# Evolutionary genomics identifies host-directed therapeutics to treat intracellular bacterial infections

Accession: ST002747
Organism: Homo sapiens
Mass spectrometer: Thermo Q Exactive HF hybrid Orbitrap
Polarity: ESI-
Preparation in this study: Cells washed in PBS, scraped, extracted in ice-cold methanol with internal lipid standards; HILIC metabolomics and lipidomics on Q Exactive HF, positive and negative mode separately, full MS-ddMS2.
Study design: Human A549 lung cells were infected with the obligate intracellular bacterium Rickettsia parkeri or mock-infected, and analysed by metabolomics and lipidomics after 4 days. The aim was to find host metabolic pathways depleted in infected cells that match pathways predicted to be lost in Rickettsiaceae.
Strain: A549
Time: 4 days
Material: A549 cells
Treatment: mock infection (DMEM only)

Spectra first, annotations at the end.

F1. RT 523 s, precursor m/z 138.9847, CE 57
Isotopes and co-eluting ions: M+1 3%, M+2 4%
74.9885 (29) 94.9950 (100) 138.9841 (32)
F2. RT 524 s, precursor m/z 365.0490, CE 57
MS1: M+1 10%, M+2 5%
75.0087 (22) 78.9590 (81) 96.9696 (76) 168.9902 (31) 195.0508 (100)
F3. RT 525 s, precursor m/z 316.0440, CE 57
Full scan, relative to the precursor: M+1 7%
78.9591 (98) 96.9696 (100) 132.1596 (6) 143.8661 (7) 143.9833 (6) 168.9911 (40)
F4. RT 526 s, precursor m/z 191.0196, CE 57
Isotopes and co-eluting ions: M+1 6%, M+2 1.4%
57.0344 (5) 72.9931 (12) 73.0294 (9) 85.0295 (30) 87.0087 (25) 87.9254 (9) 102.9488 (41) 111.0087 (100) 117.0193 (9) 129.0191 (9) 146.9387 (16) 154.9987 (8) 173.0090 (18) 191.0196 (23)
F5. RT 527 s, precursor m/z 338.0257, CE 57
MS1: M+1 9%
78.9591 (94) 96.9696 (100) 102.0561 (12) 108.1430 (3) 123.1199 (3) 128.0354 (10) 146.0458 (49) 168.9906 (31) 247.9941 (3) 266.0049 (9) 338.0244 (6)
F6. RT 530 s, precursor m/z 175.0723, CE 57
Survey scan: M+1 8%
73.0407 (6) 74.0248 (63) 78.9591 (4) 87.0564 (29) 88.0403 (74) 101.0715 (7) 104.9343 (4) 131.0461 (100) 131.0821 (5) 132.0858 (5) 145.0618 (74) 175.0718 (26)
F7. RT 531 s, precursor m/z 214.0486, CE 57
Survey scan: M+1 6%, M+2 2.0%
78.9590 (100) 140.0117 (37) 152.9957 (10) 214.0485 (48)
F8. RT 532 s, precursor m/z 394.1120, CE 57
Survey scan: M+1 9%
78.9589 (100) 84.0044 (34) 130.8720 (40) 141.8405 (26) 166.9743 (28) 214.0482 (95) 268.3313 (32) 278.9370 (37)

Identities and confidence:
F1 (138.9847): Likely formula C3H2F2O4 ([M-H]-, ion C3HF2O4-). (p = 0.97).
Chance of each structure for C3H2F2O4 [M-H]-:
- 2,2-difluoropropanedioic acid, O=C(O)C(F)(F)C(=O)O 0.45
- not listed 0.55
Fragment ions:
- 74.9885 = C2FO2- (loss of CHFO2)
- 94.9950 = C2HF2O2- (loss of CO2)
- 138.9841 = C3HF2O4- (precursor)
F2 (365.0490): Ion formula C9H18O13P-; adduct and structure open. Likely class: Organooxygen compounds. (p = 0.99).
Fragment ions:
- 75.0087 = C2H3O3-
- 78.9590 = O3P-
- 96.9696 = H2O4P-
- 168.9902 = C3H6O6P-
- 195.0508 = C6H11O7-
F3 (316.0440): Likely formula C8H16NO10P ([M-H]-, ion C8H15NO10P-).
Fragment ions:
- 78.9591 = O3P-
- 96.9696 = H2O4P-
- 168.9911 = C3H6O6P-
F4 (191.0196): Likely formula C6H8O7 ([M-H]-, ion C6H7O7-).
Chance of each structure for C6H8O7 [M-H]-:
- Citric acid, O=C(O)CC(O)(CC(=O)O)C(=O)O 0.28
- Isocitric acid, O=C(O)CC(C(=O)O)C(O)C(=O)O 0.14
- 2-(dioxiran-3-ylmethyl)-2-hydroxybutanedioic acid, O=C(O)CC(O)(CC1OO1)C(=O)O 0.03
- not listed 0.55
Fragment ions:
- 57.0344 = C3H5O-
- 72.9931 = C2HO3-
- 73.0294 = C3H5O2-
- 85.0295 = C4H5O2-
- 87.0087 = C3H3O3-
- 111.0087 = C5H3O3- (loss of CH4O4)
- 117.0193 = C4H5O4- (loss of C2H2O3)
- 129.0191 = C5H5O4- (loss of CH2O3)
- 173.0090 = C6H5O6- (loss of H2O)
- 191.0196 = C6H7O7- (precursor)
F5 (338.0257): Likely formula C8H16NO10P ([M+Na-2H]-, ion C8H14NNaO10P-). Another ion of the same compound would help confirm this. (p = 0.92).
Fragment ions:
- 78.9591 = O3P-
- 96.9696 = H2O4P-
- 102.0561 = C4H8NO2-
- 128.0354 = C5H6NO3-
- 146.0458 = C5H8NO4-
- 266.0049 = C5H10NNaO8P- (loss of C3H4O2)
- 338.0244 = C8H14NNaO10P- (precursor)
F6 (175.0723): Likely formula C6H12N2O4 ([M-H]-, ion C6H11N2O4-). Likely class: Carboxylic acids and derivatives.
Chance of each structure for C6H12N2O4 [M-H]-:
- H-Thr-Gly-OH, CC(O)C(N)C(=O)NCC(=O)O 0.43
- H-ser-ala-oh, CC(NC(=O)C(N)CO)C(=O)O 0.07
- Glycyl-dl-threonine, CC(O)C(NC(=O)CN)C(=O)O 0.06
- not listed 0.44
Fragment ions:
- 73.0407 = C2H5N2O-
- 74.0248 = C2H4NO2-
- 87.0564 = C3H7N2O- (loss of C3H4O3)
- 88.0403 = C3H6NO2- (loss of C3H5NO2)
- 101.0715 = C4H9N2O- (loss of C2H2O3)
- 131.0461 = C4H7N2O3- (loss of C2H4O)
- 131.0821 = C5H11N2O2- (loss of CO2)
- 145.0618 = C5H9N2O3- (loss of CH2O)
- 175.0718 = C6H11N2O4- (precursor)
F7 (214.0486): Ion formula C5H13NO6P-; adduct and structure open. Likely class: Glycerophospholipids.
Fragment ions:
- 78.9590 = O3P-
- 140.0117 = C2H7NO4P- (loss of C3H6O2)
- 152.9957 = C3H6O5P- (loss of C2H7NO)
- 214.0485 = C5H13NO6P- (precursor)
F8 (394.1120): Ion formula C11H25NO12P-; adduct and structure open.
Fragment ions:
- 78.9589 = O3P-
- 166.9743 = C3H4O6P-
- 214.0482 = C5H13NO6P-
